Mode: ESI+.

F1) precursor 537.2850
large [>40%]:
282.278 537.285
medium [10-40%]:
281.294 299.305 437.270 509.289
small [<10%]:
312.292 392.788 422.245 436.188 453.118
Unknown. Eluted at 7.8 min.

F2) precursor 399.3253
large [>40%]:
81.070 [C6H9+] 95.085 [C7H11+] 107.085 [C8H11+] 149.132 [C11H17+] 161.132 [C12H17+] 399.325 [precursor]
medium [10-40%]:
109.101 [C8H13+] 121.101 [C9H13+] 133.101 [C10H13+] 135.116 [C10H15+] 147.117 [C11H15+] 163.148 [C12H19+] 175.148 [C13H19+] 381.316 [C27H41O+ (loss of H2O)]
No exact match. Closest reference: 24(S)-hydroxycholesterol, CC(C)C(O)CCC(C)C1CCC2C3CC=C4CC(O)CCC4(C)C3CCC12C ([M+H-H2O]+ 385.3465), shifted by +13.9793 (+O -H2). That gives C27H43O2+. Suggests CH2 oxidized to a carbonyl. The scaffold is a hypothesis. Eluted at 6.2 min.

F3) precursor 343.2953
large [>40%]:
240.232 [C15H30NO+ (loss of C4H9NO2)]
medium [10-40%]:
67.054 [C5H7+] 81.070 [C6H9+] 93.070 [C7H9+] 95.085 [C7H11+] 107.085 [C8H11+] 109.101 [C8H13+] 121.101 [C9H13+] 147.117 [C11H15+ (loss of C8H24N2O3)] 159.117 [C12H15+ (loss of C7H24N2O3)] 161.132 [C12H17+ (loss of C7H22N2O3)] 173.133 [C13H17+ (loss of C6H22N2O3)] 325.216
small [<10%]:
133.101 [C10H13+]
Ion formula C19H39N2O3+; adduct and structure open. Eluted at 5.0 min.

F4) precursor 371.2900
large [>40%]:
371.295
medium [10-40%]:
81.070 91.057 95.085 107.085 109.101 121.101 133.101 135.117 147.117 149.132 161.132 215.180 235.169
Not annotated. Eluted at 6.7 min.

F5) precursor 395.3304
large [>40%]:
395.332 [precursor]
medium [10-40%]:
81.070 [C6H9+] 145.101 [C11H13+]
small [<10%]:
95.086 [C7H11+] 105.070 [C8H9+] 107.085 [C8H11+] 109.101 [C8H13+] 115.888 119.085 [C9H11+] 133.101 [C10H13+] 147.117 [C11H15+] 155.011 159.118 [C12H15+] 173.133 [C13H17+]
Ion formula C28H43O+; adduct and structure open. Eluted at 6.6 min.
Candidates, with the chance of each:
1alpha-hydroxyvitamin D2, C=C1C(=CC=C2CCCC3(C)C2CCC3C(C)C=CC(C)C(C)C)CC(O)CC1O as [M+H-H2O]+, p=6%
C=C(C)C(=C)C=CC(=C)C1CCC2C3CCC4CC(O)CCC4(C)C3CCC12C as [M+H]+, p=4%
CC(C=CC(C)C1CCC2C3=CC=C4CCCCC4(C)C3CCC21C)=C(C)CO as [M+H]+, p=4%
other, p=86%

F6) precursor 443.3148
large [>40%]:
95.085 [C7H11+] 149.096 [C10H13O+]
medium [10-40%]:
81.070 [C6H9+] 107.085 [C8H11+] 109.101 [C8H13+] 121.101 [C9H13+] 135.117 [C10H15+] 147.117 [C11H15+] 159.117 [C12H15+] 161.132 [C12H17+] 163.148 [C12H19+] 173.132 [C13H17+] 175.148 [C13H19+] 425.303 [C28H41O3+ (loss of H2O)]
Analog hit: Enoxolone | CC1(C(=O)O)CCC2(C)CCC3(C)C(=C2C1)CC(=O)C1C2(C)CCC(O)C(C)(C)C2CCC13C | [M+H]+ | delta -28.0313 | -C2H4. So [M+H]+ of C28H42O4. The formula is firmer than the structure. Eluted at 5.7 min.

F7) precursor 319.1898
large [>40%]:
165.091 [C10H13O2+ (loss of C9H14O2)]
medium [10-40%]:
93.070 [C7H9+] 95.085 [C7H11+] 149.096 [C10H13O+ (loss of C9H14O3)] 203.106 [C13H15O2+ (loss of C6H12O2)] 209.133 [C16H17+ (loss of C3H10O4)] 283.169 [C19H23O2+ (loss of 2 H2O)] 301.180 [C19H25O3+ (loss of H2O)]
small [<10%]:
107.086 [C8H11+] 109.101 [C8H13+] 177.091 [C11H13O2+ (loss of C8H14O2)] 189.091 [C12H13O2+ (loss of C7H14O2)] 295.165 301.214
Ion formula C19H27O4+; adduct and structure open. Eluted at 4.9 min.

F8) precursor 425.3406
large [>40%]:
95.085 [C7H11+] 109.101 [C8H13+] 119.085 [C9H11+] 121.101 [C9H13+] 175.148 [C13H19+] 177.164 [C13H21+] 189.163 [C14H21+] 203.179 [C15H23+] 425.340 [precursor]
medium [10-40%]:
81.070 [C6H9+] 107.085 [C8H11+] 149.132 [C11H17+] 161.132 [C12H17+] 163.148 [C12H19+]
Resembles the [M+H]+ spectrum of Soyaspongenol C (CC1(C)C=CC2(C)CCC3(C)C(=CCC4C5(C)CCC(O)C(C)(CO)C5CCC43C)C2C1, m/z 441.3727); the precursor differs by -CH4. That gives C29H44O2 ([M+H]+). The link is tentative. Eluted at 7.2 min.

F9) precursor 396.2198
large [>40%]:
337.182 [C19H29O3S+ (loss of C2H5NO)] 355.194 [C19H31O4S+ (loss of C2H3N)]
medium [10-40%]:
335.166 [C19H27O3S+ (loss of C2H7NO)]
small [<10%]:
57.070 [C4H9+] 81.070 [C6H9+] 107.086 [C8H11+] 112.999 133.102 [C10H13+] 363.959
Level 4: C21H34NO4S+. Eluted at 7.0 min.

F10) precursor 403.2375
large [>40%]:
188.107 [C12H14NO+] 202.122 [C13H16NO+] 228.138 [C15H18NO+ (loss of C11H13NO)] 403.237 [precursor]
medium [10-40%]:
174.091 [C11H12NO+] 176.107 [C11H14NO+] 213.115 [C14H15NO+•] 216.138 [C14H18NO+ (loss of C12H13NO)] 373.190 [C24H25N2O2+ (loss of C2H6)] 388.213 [C25H28N2O2+•]
small [<10%]:
187.099 251.130 347.178 373.822
Tentative composition C26H31N2O2+. Eluted at 7.4 min.

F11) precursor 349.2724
large [>40%]:
179.143 [C12H19O+ (loss of C10H18O2)] 349.274 [precursor]
medium [10-40%]:
81.070 [C6H9+] 123.080 [C8H11O+]
small [<10%]:
62.060 67.055 [C5H7+] 83.085 [C6H11+] 95.085 [C7H11+] 103.021 109.101 [C8H13+] 180.146 289.056 293.211 [C18H29O3+ (loss of C4H8)]
Ion formula C22H37O3+; adduct and structure open. Eluted at 7.0 min.
Candidates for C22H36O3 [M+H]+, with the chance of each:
12,15-Epoxy-13,14-dimethyleicosa-10,12,14-trienoic acid, CCCCCc1oc(C=CCCCCCCCCC(=O)O)c(C)c1C, p=42%
other, p=58%

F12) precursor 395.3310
large [>40%]:
81.070 [C6H9+] 95.085 [C7H11+] 107.085 [C8H11+] 161.096 [C11H13O+] 189.127 [C13H17O+] 205.159 [C14H21O+ (loss of C14H22)] 395.332 [precursor]
medium [10-40%]:
109.101 [C8H13+] 119.085 [C9H11+] 121.101 [C9H13+] 149.132 [C11H17+] 177.164 [C13H21+] 187.148 [C14H19+] 189.163 [C14H21+]
Tentative composition C28H43O+. Eluted at 5.6 min.

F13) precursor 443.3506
large [>40%]:
95.085 [C7H11+] 107.085 [C8H11+] 119.085 [C9H11+] 133.101 [C10H13+] 147.117 [C11H15+] 177.164 [C13H21+] 189.163 [C14H21+] 443.355 [precursor]
medium [10-40%]:
97.065 109.101 [C8H13+] 121.101 [C9H13+] 161.132 [C12H17+] 175.148 [C13H19+] 425.342 [C29H45O2+ (loss of H2O)]
Level 3: related to the [M+H]+ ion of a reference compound, C=C(C)C1CCC2(C(=O)O)CCC3(C)C(CCC4C5(C)CCC(=O)C(C)(C)C5C(O)CC43C)C12, with -CO (-27.9949 Da). Likely C29H46O3, observed as [M+H]+. The formula is firmer than the structure. Eluted at 6.1 min.

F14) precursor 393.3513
large [>40%]:
95.085 [C7H11+] 393.351 [precursor]
medium [10-40%]:
81.070 [C6H9+] 107.085 [C8H11+] 109.101 [C8H13+] 121.101 [C9H13+] 123.117 [C9H15+] 133.101 [C10H13+] 135.117 [C10H15+] 163.148 [C12H19+] 177.163 [C13H21+] 201.163 [C15H21+ (loss of C14H24)] 203.179 [C15H23+ (loss of C14H22)] 215.179 [C16H23+ (loss of C13H22)]
Ion formula C29H45+; adduct and structure open. Eluted at 7.9 min.

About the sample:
Source: Mus musculus
Mass spectrometer: Q Exactive
Sleep: ad libitum
Time: post stress
Material: stool
Strain: C57BL/6N
Treatment: BBS (control)
Extract: methanol-water (1:1)
Method: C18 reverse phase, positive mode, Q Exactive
Latitude and longitude as deposited: 42.06 N, 87.67 W
Project: ONR Primary - Stool
MassIVE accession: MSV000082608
